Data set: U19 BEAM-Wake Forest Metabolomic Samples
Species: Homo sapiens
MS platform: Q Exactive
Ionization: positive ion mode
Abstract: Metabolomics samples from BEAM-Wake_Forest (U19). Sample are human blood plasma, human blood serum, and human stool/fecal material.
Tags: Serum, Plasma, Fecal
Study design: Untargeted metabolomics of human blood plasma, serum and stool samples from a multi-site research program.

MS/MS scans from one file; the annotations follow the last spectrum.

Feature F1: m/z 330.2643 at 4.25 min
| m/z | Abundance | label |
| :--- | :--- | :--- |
| 57.0703 | 50 | C4H9+ |
| 60.0812 | 112 | C3H10N+ |
| 69.0339 | 54 | C4H5O+ |
| 85.0285 | 1000 | C4H5O2+ |
| 91.8900 | 33 |  |
| 99.0804 | 34 |  |
| 113.0599 | 942 | C6H9O2+ |
| 113.0964 | 37 |  |
| 121.1015 | 44 | C9H13+ |
| 271.1909 | 138 | C15H27O4+ (loss of C3H9N) |
| 277.2163 | 52 | C18H29O2+ (loss of 2 H2O + NH3) |
| 289.1394 | 58 |  |
| 295.2272 | 71 | C18H31O3+ (loss of H2O + NH3) |
| 330.2643 | 379 | precursor |
Feature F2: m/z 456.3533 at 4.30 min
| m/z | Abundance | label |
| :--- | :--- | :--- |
| 55.0547 | 170 | C4H7+ |
| 57.0704 | 287 | C4H9+ |
| 59.0496 | 1000 | C3H7O+ |
| 83.0857 | 87 | C6H11+ |
| 87.0806 | 167 | C5H11O+ |
| 89.0598 | 671 | C4H9O2+ |
| 101.0962 | 268 | C6H13O+ |
| 103.0755 | 357 | C5H11O2+ |
| 115.1120 | 82 | C7H15O+ |
| 131.1069 | 91 | C7H15O2+ |
| 145.1227 | 245 | C8H17O2+ |
| 147.1018 | 115 | C7H15O3+ |
| 159.1381 | 479 | C9H19O2+ |
| 203.1645 | 121 | C11H23O3+ |
Feature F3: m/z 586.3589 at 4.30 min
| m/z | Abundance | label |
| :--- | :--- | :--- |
| 59.0496 | 522 | C3H7O+ |
| 81.0701 | 85 | C6H9+ |
| 85.0286 | 87 | C4H5O2+ |
| 89.0599 | 312 | C4H9O2+ |
| 103.0755 | 174 | C5H11O2+ |
| 133.0861 | 107 | C6H13O3+ |
| 135.1172 | 102 | C10H15+ |
| 141.0187 | 1000 | C6H5O4+ |
| 159.0288 | 257 | C6H7O5+ |
| 159.1381 | 130 | C9H19O2+ |
| 161.1323 | 100 | C12H17+ |
| 339.2684 | 97 |  |
| 357.2791 | 965 | C24H37O2+ |
| 358.2827 | 227 |  |

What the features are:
F1 (330.2643): [M+H]+ of CAR 11:0, C18H35NO4 (rule-based lipid annotation). Branching and the place of the chain on the backbone are not determined.
F2 (456.3533): Ion C22H50NO8+, likely [M+NH4]+ of C22H46O8; structure open. Class: Organooxygen compounds.
F3 (586.3589): Ion C30H52NO10+, likely [M+NH4]+ of C30H48O10; structure open. Class: Steroids and steroid derivatives.
Structure candidates for C30H48O10 [M+NH4]+, most likely first: chenodeoxycholoyl-24-O-(beta-glucuronate), CC(CCC(=O)OC1OC(C(=O)O)C(O)C(O)C1O)C1CCC2C3C(O)CC4CC(O)CCC4(C)C3CCC12C: 0.24; hyodeoxycholate 6-O-(beta-glucuronate), CC(CCC(=O)O)C1CCC2C3CC(OC4OC(C(=O)O)C(O)C(O)C4O)C4CC(O)CCC4(C)C3CCC12C: 0.05; CC(CCC(=O)O)C1CCC2C3C(O)CC4CC(OC5OC(C(=O)O)C(O)C(O)C5O)CCC4(C)C3CCC12C: 0.04; deoxycholoyl-24-O-(beta-glucuronate), CC(CCC(=O)OC1OC(C(=O)O)C(O)C(O)C1O)C1CCC2C3CCC4CC(O)CCC4(C)C3CC(O)C12C: 0.04; hyodeoxycholoyl-24-O-(beta-glucuronate), CC(CCC(=O)OC1OC(C(=O)O)C(O)C(O)C1O)C1CCC2C3CC(O)C4CC(O)CCC4(C)C3CCC12C: 0.03; none of these: 0.60
